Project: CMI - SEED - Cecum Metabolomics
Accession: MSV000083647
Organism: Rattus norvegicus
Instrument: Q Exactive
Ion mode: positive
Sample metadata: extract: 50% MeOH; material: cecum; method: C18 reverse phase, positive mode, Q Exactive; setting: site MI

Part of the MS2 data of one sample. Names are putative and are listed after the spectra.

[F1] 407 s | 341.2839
81.070:154[C6H9+] 93.070:52[C7H9+] 95.085:73[C7H11+] 105.070:56[C8H9+] 107.085:53[C8H11+] 109.101:60[C8H13+] 119.086:86[C9H11+] 121.101:78[C9H13+] 133.101:69[C10H13+] 135.117:141[C10H15+] 149.132:87[C11H17+ (C13H20O lost)] 159.117:46[C12H15+ (C12H22O lost)] 161.133:51[C12H17+ (C12H20O lost)] 173.133:45[C13H17+ (C11H20O lost)] 187.148:71[C14H19+ (C10H18O lost)] 213.164:66[C16H21+ (C8H16O lost)] 227.179:145[C17H23+ (C7H14O lost)] 301.142:137 306.366:48 323.273:743[C24H35+ (H2O lost)] 324.275:132 341.284:999[C24H37O+ (precursor)]
[F2] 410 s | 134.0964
50.929:34 91.054:75[C7H7+ (C2H5N lost)] 92.900:51 93.070:78[C7H9+ (C2H3N lost)] 107.086:148[C8H11+ (HCN lost)] 123.965:45 134.096:999[C9H12N+ (precursor)]
[F3] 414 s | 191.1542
80.937:22 88.006:18 121.101:23 134.097:54[C9H12N+ (C3H7N lost)] 135.117:24 148.112:715[C10H14N+ (C2H5N lost)] 167.951:30 174.128:130[C12H16N+ (NH3 lost)] 191.154:999[C12H19N2+ (precursor)]

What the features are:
F1 (341.2839): Composition C24H37O+; not identified further. Class: Steroids and steroid derivatives. Estimated probability 1.00.
F2 (134.0964): Composition C9H12N+; not identified further.
F3 (191.1542): Ion C12H19N2+, likely [M+H]+ of C12H18N2; structure open. Estimated probability 0.90.
